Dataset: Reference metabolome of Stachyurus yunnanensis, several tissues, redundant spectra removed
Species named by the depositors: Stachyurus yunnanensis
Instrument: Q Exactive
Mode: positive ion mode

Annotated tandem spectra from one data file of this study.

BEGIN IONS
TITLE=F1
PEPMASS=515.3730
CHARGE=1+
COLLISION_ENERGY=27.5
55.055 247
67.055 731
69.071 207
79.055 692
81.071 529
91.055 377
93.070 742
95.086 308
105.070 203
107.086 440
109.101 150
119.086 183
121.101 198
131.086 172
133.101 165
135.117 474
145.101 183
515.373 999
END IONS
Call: The ion is C32H51O5+.
Annotated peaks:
m/z 55.055 C4H7+
m/z 67.055 C5H7+
m/z 69.071 C5H9+
m/z 79.055 C6H7+
m/z 81.071 C6H9+
m/z 91.055 C7H7+
m/z 93.070 C7H9+
m/z 95.086 C7H11+
m/z 105.070 C8H9+
m/z 107.086 C8H11+
m/z 109.101 C8H13+
m/z 119.086 C9H11+
m/z 121.101 C9H13+
m/z 131.086 C10H11+
m/z 133.101 C10H13+
m/z 135.117 C10H15+
m/z 145.101 C11H13+
m/z 515.373 C32H51O5+ (precursor)

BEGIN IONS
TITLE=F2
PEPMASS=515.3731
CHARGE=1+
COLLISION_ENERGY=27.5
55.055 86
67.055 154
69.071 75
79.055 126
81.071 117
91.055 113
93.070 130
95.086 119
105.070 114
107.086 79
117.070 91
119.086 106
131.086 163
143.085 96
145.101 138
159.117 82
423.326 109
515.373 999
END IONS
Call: The ion is C32H51O5+.
Annotated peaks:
m/z 55.055 C4H7+
m/z 67.055 C5H7+
m/z 69.071 C5H9+
m/z 79.055 C6H7+
m/z 81.071 C6H9+
m/z 91.055 C7H7+
m/z 93.070 C7H9+
m/z 95.086 C7H11+
m/z 105.070 C8H9+
m/z 107.086 C8H11+
m/z 117.070 C9H9+
m/z 119.086 C9H11+
m/z 131.086 C10H11+
m/z 143.085 C11H11+
m/z 145.101 C11H13+
m/z 159.117 C12H15+
m/z 423.326 C29H43O2+ (C3H8O3 lost)
m/z 515.373 C32H51O5+ (precursor)

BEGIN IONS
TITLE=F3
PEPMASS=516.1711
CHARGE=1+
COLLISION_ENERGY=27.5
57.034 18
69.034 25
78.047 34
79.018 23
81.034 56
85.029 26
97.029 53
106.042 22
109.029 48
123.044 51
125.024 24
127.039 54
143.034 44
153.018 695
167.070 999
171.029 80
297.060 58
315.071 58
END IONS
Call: Likely formula C22H26O13 ([M+NH4]+, ion C22H30NO13+).
Chance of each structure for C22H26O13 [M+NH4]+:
COc1cc(COC2OC(COC(=O)c3cc(O)c(O)c(O)c3)C(O)C(O)C2O)cc(OC)c1O (in silico), p=5%
COc1cc(CO)cc(OC)c1OC1OC(COC(=O)c2cc(O)c(O)c(O)c2)C(O)C(O)C1O (in silico), p=4%
COc1cc(OC2OC(COC(=O)c3cc(O)c(O)c(O)c3)C(O)C(O)C2O)cc(OC)c1OC, p=4%
not listed, p=87%
Annotated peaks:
m/z 81.034 C5H5O+
m/z 97.029 C5H5O2+
m/z 109.029 C6H5O2+
m/z 123.044 C7H7O2+
m/z 127.039 C6H7O3+
m/z 143.034 C6H7O4+
m/z 153.018 C7H5O4+
m/z 167.070 C9H11O3+
m/z 171.029 C7H7O5+
m/z 297.060 C13H13O8+
m/z 315.071 C13H15O9+

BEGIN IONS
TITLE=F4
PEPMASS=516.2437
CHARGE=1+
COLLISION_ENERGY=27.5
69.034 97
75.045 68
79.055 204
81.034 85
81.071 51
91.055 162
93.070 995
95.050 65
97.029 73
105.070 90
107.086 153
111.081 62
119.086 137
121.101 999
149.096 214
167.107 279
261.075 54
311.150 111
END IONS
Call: Likely formula C24H34O11 ([M+NH4]+, ion C24H38NO11+). Likely class: Saccharolipids.
Annotated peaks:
m/z 69.034 C4H5O+
m/z 75.045 C3H7O2+
m/z 79.055 C6H7+
m/z 81.034 C5H5O+
m/z 81.071 C6H9+
m/z 91.055 C7H7+
m/z 93.070 C7H9+
m/z 95.050 C6H7O+
m/z 97.029 C5H5O2+
m/z 105.070 C8H9+
m/z 107.086 C8H11+
m/z 111.081 C7H11O+
m/z 119.086 C9H11+
m/z 121.101 C9H13+
m/z 149.096 C10H13O+
m/z 167.107 C10H15O2+
m/z 261.075 C14H13O5+
m/z 311.150 C16H23O6+

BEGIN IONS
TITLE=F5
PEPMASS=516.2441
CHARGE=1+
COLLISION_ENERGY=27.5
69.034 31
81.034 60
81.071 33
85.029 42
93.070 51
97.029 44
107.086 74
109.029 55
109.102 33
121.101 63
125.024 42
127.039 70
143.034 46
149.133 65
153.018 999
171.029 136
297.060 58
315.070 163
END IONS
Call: Likely formula C24H34O11 ([M+NH4]+, ion C24H38NO11+).
Annotated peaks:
m/z 81.034 C5H5O+
m/z 85.029 C4H5O2+
m/z 93.070 C7H9+
m/z 97.029 C5H5O2+
m/z 107.086 C8H11+
m/z 109.029 C6H5O2+
m/z 121.101 C9H13+
m/z 125.024 C6H5O3+
m/z 127.039 C6H7O3+
m/z 143.034 C6H7O4+
m/z 149.133 C11H17+
m/z 153.018 C7H5O4+
m/z 171.029 C7H7O5+
m/z 297.060 C13H13O8+
m/z 315.070 C13H15O9+

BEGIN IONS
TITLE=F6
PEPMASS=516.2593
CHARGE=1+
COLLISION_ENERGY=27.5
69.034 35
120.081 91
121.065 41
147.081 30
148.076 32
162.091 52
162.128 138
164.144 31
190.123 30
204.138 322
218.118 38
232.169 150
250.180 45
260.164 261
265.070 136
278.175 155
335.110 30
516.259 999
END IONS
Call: The ion is C28H38NO8+.
Annotated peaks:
m/z 69.034 C4H5O+
m/z 120.081 C8H10N+
m/z 121.065 C8H9O+
m/z 147.081 C10H11O+
m/z 148.076 C9H10NO+
m/z 162.091 C10H12NO+
m/z 162.128 C11H16N+
m/z 164.144 C11H18N+
m/z 190.123 C12H16NO+
m/z 204.138 C13H18NO+
m/z 218.118 C13H16NO2+
m/z 232.169 C15H22NO+
m/z 250.180 C15H24NO2+
m/z 260.164 C16H22NO2+
m/z 265.070 C13H13O6+
m/z 278.175 C16H24NO3+
m/z 516.259 C28H38NO8+ (precursor)

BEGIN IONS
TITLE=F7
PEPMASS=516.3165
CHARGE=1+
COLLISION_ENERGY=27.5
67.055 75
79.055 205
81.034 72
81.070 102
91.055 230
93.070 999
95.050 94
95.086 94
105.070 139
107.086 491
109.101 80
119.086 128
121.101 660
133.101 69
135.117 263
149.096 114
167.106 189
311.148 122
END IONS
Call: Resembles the [M+NH4]+ spectrum of Cuniloside (CC(C)(O)C1CC=C(C(=O)OCC2OC(OC(=O)C3=CCC(C(C)(C)O)CC3)C(O)C(O)C2O)CC1, m/z 530.2960); the precursor differs by +H2 -O. Ion C26H46NO9+, neutral C26H42O9. The scaffold is a hypothesis.
Annotated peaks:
m/z 67.055 C5H7+
m/z 79.055 C6H7+
m/z 81.034 C5H5O+
m/z 81.070 C6H9+
m/z 91.055 C7H7+
m/z 93.070 C7H9+
m/z 95.050 C6H7O+
m/z 95.086 C7H11+
m/z 105.070 C8H9+
m/z 107.086 C8H11+
m/z 119.086 C9H11+
m/z 121.101 C9H13+
m/z 135.117 C10H15+
m/z 149.096 C10H13O+
m/z 167.106 C10H15O2+

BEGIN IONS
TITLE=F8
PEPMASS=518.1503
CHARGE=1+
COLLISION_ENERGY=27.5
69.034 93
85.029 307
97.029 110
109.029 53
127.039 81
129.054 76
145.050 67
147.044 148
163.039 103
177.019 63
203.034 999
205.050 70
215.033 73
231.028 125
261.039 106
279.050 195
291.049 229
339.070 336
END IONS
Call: Likely formula C21H24O14 ([M+NH4]+, ion C21H28NO14+).
Annotated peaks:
m/z 69.034 C4H5O+
m/z 85.029 C4H5O2+
m/z 97.029 C5H5O2+
m/z 109.029 C6H5O2+
m/z 127.039 C6H7O3+
m/z 129.054 C6H9O3+
m/z 145.050 C6H9O4+
m/z 147.044 C9H7O2+
m/z 163.039 C9H7O3+
m/z 177.019 C9H5O4+
m/z 203.034 C11H7O4+
m/z 205.050 C11H9O4+
m/z 215.033 C12H7O4+
m/z 231.028 C12H7O5+
m/z 261.039 C13H9O6+
m/z 279.050 C13H11O7+
m/z 291.049 C14H11O7+
m/z 339.070 C15H15O9+
